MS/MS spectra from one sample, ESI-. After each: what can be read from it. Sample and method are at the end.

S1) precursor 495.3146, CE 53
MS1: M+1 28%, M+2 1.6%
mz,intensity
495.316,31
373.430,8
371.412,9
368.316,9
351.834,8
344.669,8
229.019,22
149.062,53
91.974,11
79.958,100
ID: Likely formula C28H48O5S ([M-H]-, ion C28H47O5S-). Likely class: Prenol lipids. Confidence 0.96. tR 46 s.
Peak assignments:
- 149.062: C9H9O2-
- 229.019: C9H9O5S-
- 495.316: precursor

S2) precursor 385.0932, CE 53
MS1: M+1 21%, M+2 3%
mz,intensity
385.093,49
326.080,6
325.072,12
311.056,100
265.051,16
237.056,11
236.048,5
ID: Ion formula C20H17O8-; adduct and structure open. Confidence 0.94. tR 89 s.
Peak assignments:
- 237.056: C15H9O3- loss of C5H8O5
- 265.051: C16H9O4- loss of C4H8O4
- 311.056: C17H11O6- loss of C3H6O2
- 385.093: precursor

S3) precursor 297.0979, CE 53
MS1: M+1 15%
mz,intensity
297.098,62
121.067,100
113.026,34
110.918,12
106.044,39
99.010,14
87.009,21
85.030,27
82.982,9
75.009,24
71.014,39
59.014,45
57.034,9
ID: Likely formula C14H18O7 ([M-H]-, ion C14H17O7-). Likely class: Organooxygen compounds. Confidence 0.97. tR 192 s.
Candidates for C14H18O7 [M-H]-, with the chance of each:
- 4-ethylphenol glucuronide, CCc1ccc(OC2OC(C(=O)O)C(O)C(O)C2O)cc1 (0.17)
- 6-(3-ethylphenoxy)-3,4,5-trihydroxyoxane-2-carboxylic acid, CCc1cccc(OC2OC(C(=O)O)C(O)C(O)C2O)c1 (0.05)
- CCc1ccccc1OC1OC(C(=O)O)C(O)C(O)C1O (in silico) (0.03)
- not listed (0.75)
Peak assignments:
- 57.034: C3H5O-
- 59.014: C2H3O2-
- 71.014: C3H3O2-
- 75.009: C2H3O3-
- 85.030: C4H5O2-
- 87.009: C3H3O3-
- 99.010: C4H3O3- loss of C10H14O4
- 106.044: C7H6O-•
- 121.067: C8H9O- loss of C6H8O6
- 297.098: precursor

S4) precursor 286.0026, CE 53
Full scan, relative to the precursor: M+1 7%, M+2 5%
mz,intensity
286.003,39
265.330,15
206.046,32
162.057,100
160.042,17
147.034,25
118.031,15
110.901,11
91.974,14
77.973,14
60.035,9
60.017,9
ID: Ion formula C10H8NO7S-; adduct and structure open. Confidence 0.92. tR 373 s.
Candidates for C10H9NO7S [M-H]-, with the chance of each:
- O=C(O)CC1C(=O)Nc2ccc(OS(=O)(=O)O)cc21 (in silico) (0.14)
- not listed (0.86)
Peak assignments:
- 147.034: C8H5NO2-•
- 162.057: C9H8NO2- loss of CO5S
- 206.046: C10H8NO4- loss of SO3
- 286.003: precursor

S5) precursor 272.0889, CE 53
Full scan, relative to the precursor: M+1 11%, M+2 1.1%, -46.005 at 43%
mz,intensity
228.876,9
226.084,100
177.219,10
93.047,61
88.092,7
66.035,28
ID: Ion formula C10H14N3O6-; adduct and structure open. Likely class: Pyrimidine nucleosides. Confidence 0.99. tR 523 s.
Peak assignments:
- 66.035: C4H4N-
- 93.047: C5H5N2- loss of C5H9NO6
- 226.084: C9H12N3O4- loss of CH2O2

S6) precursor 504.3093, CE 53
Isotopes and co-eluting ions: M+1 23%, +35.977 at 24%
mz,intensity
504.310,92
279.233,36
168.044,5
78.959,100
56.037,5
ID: Tentative composition C25H47NO7P-. Confidence 0.66. tR 550 s.
Peak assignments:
- 78.959: O3P-
- 168.044: C4H11NO4P-
- 279.233: C18H31O2-
- 504.310: precursor

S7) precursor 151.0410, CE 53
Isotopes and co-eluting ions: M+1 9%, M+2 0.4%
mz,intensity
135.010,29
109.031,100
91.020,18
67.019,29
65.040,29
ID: Ion formula C8H7O3-; adduct and structure open. Confidence 0.92. tR 93 s.
Peak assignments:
- 65.040: C5H5- loss of C3H2O3
- 67.019: C4H3O- loss of C4H4O2
- 109.031: C6H5O2- loss of C2H2O

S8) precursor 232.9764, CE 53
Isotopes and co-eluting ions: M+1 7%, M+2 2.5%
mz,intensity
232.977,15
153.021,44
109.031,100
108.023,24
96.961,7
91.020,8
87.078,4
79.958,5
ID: Ion formula C7H5O7S-; adduct and structure open. Likely class: Organic sulfuric acids and derivatives. Confidence 0.96. tR 373 s.
Peak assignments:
- 96.961: HO4S- loss of C7H4O3
- 108.023: C6H4O2-•
- 109.031: C6H5O2- loss of CO5S
- 153.021: C7H5O4- loss of SO3
- 232.977: precursor

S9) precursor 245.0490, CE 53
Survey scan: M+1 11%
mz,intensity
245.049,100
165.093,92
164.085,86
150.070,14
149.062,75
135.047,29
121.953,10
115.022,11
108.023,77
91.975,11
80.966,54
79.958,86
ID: Likely formula C10H14O5S ([M-H]-, ion C10H13O5S-). Likely class: Organic sulfuric acids and derivatives. Confidence 0.97. tR 105 s.
Candidates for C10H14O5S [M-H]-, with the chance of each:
- (3-tert-butyl-4-hydroxyphenyl) hydrogen sulfate, CC(C)(C)c1cc(OS(=O)(=O)O)ccc1O (0.16)
- (2-tert-butyl-4-hydroxyphenyl) hydrogen sulfate, CC(C)(C)c1cc(O)ccc1OS(=O)(=O)O (in silico) (0.07)
- not listed (0.77)
Peak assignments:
- 80.966: HO3S- loss of C10H12O2
- 108.023: C6H4O2-•
- 115.022: C5H7OS- loss of C5H6O4
- 149.062: C9H9O2- loss of CH4O3S
- 164.085: C10H12O2-•
- 165.093: C10H13O2- loss of SO3
- 245.049: precursor

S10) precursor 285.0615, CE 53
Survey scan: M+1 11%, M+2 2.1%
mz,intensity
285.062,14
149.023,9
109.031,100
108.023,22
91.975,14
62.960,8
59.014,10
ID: Formula only (level 4): C10H14ClF3N2O2, [M-H]-. tR 490 s.
Peak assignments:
- 59.014: C2H3O2-
- 108.023: C3H7ClNO- loss of C7H6F3NO
- 149.023: C6H4F3O- loss of C4H9ClN2O
- 285.062: precursor

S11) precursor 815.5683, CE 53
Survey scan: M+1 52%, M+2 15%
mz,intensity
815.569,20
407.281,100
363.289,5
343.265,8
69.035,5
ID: Tentative composition C48H79O10-. Another ion of the same compound would help confirm this. Confidence 0.62. tR 96 s.
Peak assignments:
- 69.035: C4H5O-
- 343.265: C23H35O2-
- 407.281: C24H39O5-
- 815.569: precursor

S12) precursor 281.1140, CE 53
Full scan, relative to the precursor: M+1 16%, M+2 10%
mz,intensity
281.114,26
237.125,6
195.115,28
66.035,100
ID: Level 4: C13H18N2O5 | [M-H]-. tR 103 s.
Peak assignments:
- 66.035: C4H4N-
- 195.115: C10H15N2O2- loss of C3H2O3
- 237.125: C12H17N2O3- loss of CO2
- 281.114: precursor

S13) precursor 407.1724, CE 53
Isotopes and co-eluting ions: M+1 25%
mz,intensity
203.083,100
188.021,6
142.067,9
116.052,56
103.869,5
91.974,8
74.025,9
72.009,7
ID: Ion formula C22H23N4O4-; adduct and structure open. Confidence 0.99. tR 536 s.
Peak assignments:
- 72.009: C2H2NO2-
- 74.025: C2H4NO2-
- 142.067: C10H8N-
- 203.083: C11H11N2O2-

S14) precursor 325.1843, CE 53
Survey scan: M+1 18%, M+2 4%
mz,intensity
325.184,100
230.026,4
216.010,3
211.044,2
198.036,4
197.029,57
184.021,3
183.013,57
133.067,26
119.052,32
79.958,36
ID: Level 3: related to the [M-H]- ion of C11-LAS, CCCCCCC(CCCC)c1ccc(S(=O)(=O)O)cc1, with +CH2 (+14.0157 Da). 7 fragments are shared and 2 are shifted. Ion C18H29O3S-, neutral C18H30O3S. Likely change: one more CH2 (methylated form or homolog). Treat the relationship as a lead only. tR 59 s.
Peak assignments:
- 119.052: C8H7O-
- 133.067: C9H9O- loss of C9H20O2S
- 183.013: C8H7O3S- loss of C10H22
- 197.029: C9H9O3S- loss of C9H20
- 211.044: C10H11O3S- loss of C8H18
- 325.184: precursor

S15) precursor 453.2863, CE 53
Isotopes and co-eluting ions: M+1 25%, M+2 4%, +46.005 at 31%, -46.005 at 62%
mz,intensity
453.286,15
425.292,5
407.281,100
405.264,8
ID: Putatively cholic acid (C24H40O5, [M+HCOO]-): CC(CCC(=O)O)C1CCC2C3C(O)CC4CC(O)CCC4(C)C3CC(O)C12C. Belongs to Lipids and lipid-like molecules > Steroids and steroid derivatives. tR 62 s.
Peak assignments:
- 407.281: C24H39O5- loss of CH2O2
- 453.286: precursor

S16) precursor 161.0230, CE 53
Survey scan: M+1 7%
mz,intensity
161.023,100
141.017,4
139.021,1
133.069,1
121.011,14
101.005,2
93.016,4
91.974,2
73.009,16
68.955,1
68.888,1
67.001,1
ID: Likely formula C7H5F3O ([M-H]-, ion C7H4F3O-). Likely class: Benzene and substituted derivatives. Confidence 0.90. tR 48 s.
Candidates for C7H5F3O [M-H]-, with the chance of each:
- 4-Trifluoromethylphenol, Oc1ccc(C(F)(F)F)cc1 (0.32)
- 3-(Trifluoromethyl)phenol, Oc1cccc(C(F)(F)F)c1 (0.14)
- 2-(trifluoromethyl)phenol, Oc1ccccc1C(F)(F)F (0.11)
- not listed (0.43)
Peak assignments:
- 67.001: CHF2O- loss of C6H3F
- 141.017: C7H3F2O- loss of HF
- 161.023: precursor

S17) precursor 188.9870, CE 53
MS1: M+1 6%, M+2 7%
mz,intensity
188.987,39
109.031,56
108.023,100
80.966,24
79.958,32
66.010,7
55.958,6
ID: Ion formula C6H5O5S-; adduct and structure open. Likely class: Benzene and substituted derivatives. Confidence 0.92. tR 380 s.
Peak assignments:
- 80.966: HO3S- loss of C6H4O2
- 108.023: C6H4O2-•
- 109.031: C6H5O2- loss of SO3
- 188.987: precursor

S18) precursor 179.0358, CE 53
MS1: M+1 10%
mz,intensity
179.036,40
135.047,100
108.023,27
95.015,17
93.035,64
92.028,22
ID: Likely formula C9H8O4 ([M-H]-, ion C9H7O4-). Likely class: Organooxygen compounds. Confidence 0.92. tR 86 s.
Candidates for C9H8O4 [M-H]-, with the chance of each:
- 4-acetoxybenzoic acid, CC(=O)Oc1ccc(C(=O)O)cc1 (0.04)
- Umbellic acid, O=C(O)C=Cc1ccc(O)cc1O (0.04)
- 3-(4-hydroxyphenyl)-3-oxopropanoic acid, O=C(O)CC(=O)c1ccc(O)cc1 (0.04)
- not listed (0.88)
Peak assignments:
- 92.028: C6H4O-•
- 93.035: C6H5O- loss of C3H2O3
- 95.015: C5H3O2- loss of C4H4O2
- 108.023: C6H4O2-•
- 135.047: C8H7O2- loss of CO2
- 179.036: precursor

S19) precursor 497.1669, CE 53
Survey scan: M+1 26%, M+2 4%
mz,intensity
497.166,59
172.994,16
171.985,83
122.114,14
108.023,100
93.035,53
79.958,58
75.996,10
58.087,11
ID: Likely formula C24H34O7S2 ([M-H]-, ion C24H33O7S2-). Likely class: Benzene and substituted derivatives. Confidence 0.98. tR 440 s.
Candidates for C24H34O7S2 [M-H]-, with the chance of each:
- 4-dodecyl-2-(4-sulfophenoxy)benzenesulfonic acid, CCCCCCCCCCCCc1ccc(S(=O)(=O)O)c(Oc2ccc(S(=O)(=O)O)cc2)c1 (0.22)
- 2-dodecyl-4-(4-sulfophenoxy)benzenesulfonic acid, CCCCCCCCCCCCc1cc(Oc2ccc(S(=O)(=O)O)cc2)ccc1S(=O)(=O)O (0.07)
- 2-dodecyl-6-(4-sulfophenoxy)benzenesulfonic acid, CCCCCCCCCCCCc1cccc(Oc2ccc(S(=O)(=O)O)cc2)c1S(=O)(=O)O (0.07)
- 2-dodecyl-3-(2-sulfophenoxy)benzenesulfonic acid, CCCCCCCCCCCCc1c(Oc2ccccc2S(=O)(=O)O)cccc1S(=O)(=O)O (0.05)
- 5-dodecyl-2-(4-sulfophenoxy)benzenesulfonic acid, CCCCCCCCCCCCc1ccc(Oc2ccc(S(=O)(=O)O)cc2)c(S(=O)(=O)O)c1 (0.04)
- not listed (0.55)
Peak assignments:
- 93.035: C6H5O-
- 108.023: C6H4O2-•
- 171.985: C6H4O4S-•
- 497.166: precursor

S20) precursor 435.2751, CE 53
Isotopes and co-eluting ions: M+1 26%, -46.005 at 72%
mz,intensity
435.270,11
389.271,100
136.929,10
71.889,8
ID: Ion formula C25H39O6-; adduct and structure open. Confidence 0.93. tR 72 s.
Peak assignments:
- 389.271: C24H37O4- loss of CH2O2

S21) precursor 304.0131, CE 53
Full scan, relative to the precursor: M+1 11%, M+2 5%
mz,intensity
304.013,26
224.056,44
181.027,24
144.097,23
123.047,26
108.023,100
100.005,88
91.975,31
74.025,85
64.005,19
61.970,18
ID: Likely formula C10H11NO8S ([M-H]-, ion C10H10NO8S-). Likely class: Carboxylic acids and derivatives. Confidence 0.97. tR 487 s.
Candidates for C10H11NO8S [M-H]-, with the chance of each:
- COc1cc(C(=O)NCC(=O)O)ccc1OS(=O)(=O)O (in silico) (0.20)
- not listed (0.80)
Peak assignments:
- 74.025: C2H4NO2-
- 100.005: C3H2NO3-
- 108.023: C6H4O2-•
- 224.056: C10H10NO5- loss of SO3
- 304.013: precursor

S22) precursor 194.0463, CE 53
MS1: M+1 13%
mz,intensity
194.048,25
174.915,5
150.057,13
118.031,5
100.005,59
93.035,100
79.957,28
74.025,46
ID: Neutral formula C9H9NO4 ([M-H]-); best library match 4-Hydroxyhippuric acid, SMILES O=C(O)CNC(=O)c1ccc(O)cc1. Belongs to Benzenoids / Benzene and substituted derivatives. tR 211 s.
Peak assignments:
- 74.025: C2H4NO2- glycinate
- 93.035: C6H5O- from *c1ccc(O)cc1
- 100.005: C3H2NO3- loss of C6H6O
- 150.057: C8H8NO2- loss of CO2
- 194.048: precursor

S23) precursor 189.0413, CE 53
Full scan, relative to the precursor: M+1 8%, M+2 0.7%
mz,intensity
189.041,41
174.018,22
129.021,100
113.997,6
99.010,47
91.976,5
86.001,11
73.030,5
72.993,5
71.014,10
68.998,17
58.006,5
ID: Ion formula C7H9O6-; adduct and structure open. Confidence 0.91. tR 227 s.
Peak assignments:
- 68.998: C3HO2- loss of C4H8O4
- 71.014: C3H3O2- loss of C4H6O4
- 72.993: C2HO3- loss of C5H8O3
- 73.030: C3H5O2- loss of C4H4O4
- 99.010: C4H3O3- loss of C3H6O3
- 129.021: C5H5O4- loss of C2H4O2
- 174.018: C6H6O6-•
- 189.041: precursor

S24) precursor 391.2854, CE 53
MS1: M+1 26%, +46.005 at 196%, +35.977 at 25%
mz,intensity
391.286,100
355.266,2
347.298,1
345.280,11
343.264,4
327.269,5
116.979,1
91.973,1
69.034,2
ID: Level 2: Deoxycholic acid | C24H40O4 | [M-H]- | C1CC2(C)C(CCC3C2CC(O)C2(C)C(C(C)CCC(=O)O)CCC32)CC1O The isomer ChenoDeoxyCholic acid (CC(CCC(=O)O)C1CCC2C3C(O)CC4CC(O)CCC4(C)C3CCC12C) fits about as well. Compound class: Lipids and lipid-like molecules / Steroids and steroid derivatives. tR 79 s.
Peak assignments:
- 327.269: C23H35O- loss of CH2O2 + H2O
- 343.264: C23H35O2- loss of CH4O2
- 345.280: C23H37O2- loss of CH2O2
- 347.298: C23H39O2- loss of CO2
- 355.266: C24H35O2- loss of 2 H2O
- 391.286: precursor

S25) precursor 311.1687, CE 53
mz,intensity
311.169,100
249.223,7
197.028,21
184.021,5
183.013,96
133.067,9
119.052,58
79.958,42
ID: Likely formula C17H28O3S ([M-H]-, ion C17H27O3S-). Likely class: Benzene and substituted derivatives. Confidence 0.95. tR 59 s.
Candidates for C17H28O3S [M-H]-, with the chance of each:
- 4-undecan-3-ylbenzenesulfonic acid, CCCCCCCCC(CC)c1ccc(S(=O)(=O)O)cc1 (0.13)
- 4-undecan-6-ylbenzenesulfonic acid, CCCCCC(CCCCC)c1ccc(S(=O)(=O)O)cc1 (0.11)
- C11-LAS, CCCCCCC(CCCC)c1ccc(S(=O)(=O)O)cc1 (0.07)
- 4-undecan-2-ylbenzenesulfonic acid, CCCCCCCCCC(C)c1ccc(S(=O)(=O)O)cc1 (0.07)
- not listed (0.62)
Peak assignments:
- 119.052: C8H7O- loss of C9H20O2S
- 133.067: C9H9O- loss of C8H18O2S
- 183.013: C8H7O3S- loss of C9H20
- 197.028: C9H9O3S- loss of C8H18
- 311.169: precursor

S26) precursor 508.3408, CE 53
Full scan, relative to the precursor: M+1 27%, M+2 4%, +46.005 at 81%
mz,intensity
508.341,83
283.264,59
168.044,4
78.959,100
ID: Tentative composition C25H51NO7P-. Likely class: Glycerophospholipids. Confidence 0.83. tR 549 s.
Peak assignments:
- 78.959: O3P-
- 168.044: C4H11NO4P-
- 283.264: C18H35O2-
- 508.341: precursor

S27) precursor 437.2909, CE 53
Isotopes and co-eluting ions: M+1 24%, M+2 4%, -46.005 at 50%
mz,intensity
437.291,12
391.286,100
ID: Ion formula C25H41O6-; adduct and structure open. Likely class: Steroids and steroid derivatives. Confidence 0.99. tR 62 s.
Peak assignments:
- 391.286: C24H39O4- loss of CH2O2
- 437.291: precursor

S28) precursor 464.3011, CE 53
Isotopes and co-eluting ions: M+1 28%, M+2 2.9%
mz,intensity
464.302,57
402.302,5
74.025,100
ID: Neutral formula C26H43NO6 ([M-H]-); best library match glycocholic acid, SMILES CC(CCC(=O)NCC(=O)O)C1CCC2C3C(O)CC4CC(O)CCC4(C)C3CC(O)C12C. Belongs to Lipids and lipid-like molecules / Steroids and steroid derivatives. tR 172 s.
Peak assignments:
- 74.025: C2H4NO2- glycinate
- 402.302: C25H40NO3- loss of CH2O3
- 464.302: precursor

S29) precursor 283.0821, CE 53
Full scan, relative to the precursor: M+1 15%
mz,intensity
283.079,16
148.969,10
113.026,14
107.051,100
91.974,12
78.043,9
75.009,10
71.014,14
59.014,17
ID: Likely formula C13H16O7 ([M-H]-, ion C13H15O7-). Confidence 0.94. tR 247 s.
Peak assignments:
- 59.014: C2H3O2-
- 71.014: C3H3O2-
- 75.009: C2H3O3-
- 107.051: C7H7O- loss of C6H8O6

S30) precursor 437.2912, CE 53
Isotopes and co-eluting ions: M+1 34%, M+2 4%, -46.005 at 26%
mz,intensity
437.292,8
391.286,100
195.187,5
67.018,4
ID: Ion formula C25H41O6-; adduct and structure open. Confidence 0.92. tR 86 s.
Peak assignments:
- 391.286: C24H39O4- loss of CH2O2
- 437.292: precursor

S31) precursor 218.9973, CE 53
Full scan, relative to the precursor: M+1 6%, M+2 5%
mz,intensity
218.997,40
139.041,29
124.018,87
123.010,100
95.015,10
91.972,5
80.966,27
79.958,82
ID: Likely formula C7H8O6S ([M-H]-, ion C7H7O6S-). Likely class: Organic sulfuric acids and derivatives. Confidence 0.94. tR 396 s.
Candidates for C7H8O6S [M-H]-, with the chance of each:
- (4-hydroxy-2-methoxyphenyl) hydrogen sulfate, COc1cc(O)ccc1OS(=O)(=O)O (0.14)
- COc1cc(OS(=O)(=O)O)ccc1O (in silico) (0.09)
- not listed (0.77)
Peak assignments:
- 80.966: HO3S- loss of C7H6O3
- 95.015: C5H3O2- loss of C2H4O4S
- 124.018: C6H4O3-•
- 139.041: C7H7O3- loss of SO3
- 218.997: precursor

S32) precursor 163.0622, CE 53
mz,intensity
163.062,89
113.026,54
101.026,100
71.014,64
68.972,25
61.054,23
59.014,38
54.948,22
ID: Ion formula C6H11O5-; adduct and structure open. Confidence 0.92. tR 393 s.
Peak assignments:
- 59.014: C2H3O2- loss of C4H8O3
- 71.014: C3H3O2- loss of C3H8O3
- 101.026: C4H5O3- loss of C2H6O2
- 113.026: C5H5O3- loss of CH6O2
- 163.062: precursor

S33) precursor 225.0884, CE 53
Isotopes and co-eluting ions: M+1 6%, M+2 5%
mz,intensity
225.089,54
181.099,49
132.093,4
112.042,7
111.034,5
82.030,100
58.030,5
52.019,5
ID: Likely formula C10H14N2O4 ([M-H]-, ion C10H13N2O4-). Likely class: Carboxylic acids and derivatives. Confidence 0.95. tR 212 s.
Candidates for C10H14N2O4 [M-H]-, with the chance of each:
- PyroGlu-Pro, O=C1CCC(C(=O)N2CCCC2C(=O)O)N1 (0.46)
- O=C(O)C1CCC(=O)N1C(=O)C1CCCN1 (0.09)
- CC1NC(C(=O)N2CCCC2C(=O)O)=CO1 (0.05)
- Cc1ocnc1C(=O)NC(C(=O)O)C(C)C (0.04)
- Cc1coc(C(=O)NC(C(=O)O)C(C)C)n1 (0.04)
- not listed (0.32)
Peak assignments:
- 52.019: C3H2N- loss of C7H11NO4
- 58.030: C2H4NO- loss of C8H9NO3
- 82.030: C4H4NO- loss of C6H9NO3
- 181.099: C9H13N2O2- loss of CO2
- 225.089: precursor

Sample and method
Species: Rattus norvegicus
Instrument: Thermo Q Exactive Orbitrap
This injection: dose: 15 mg/kg/day; treatment: fluoxetine; health: control (group housed); material: serum; time: 3 weeks treatment; chromatography: HILIC; SeQuant ZIC-HILIC (150 x 2.1mm,5um)
Study: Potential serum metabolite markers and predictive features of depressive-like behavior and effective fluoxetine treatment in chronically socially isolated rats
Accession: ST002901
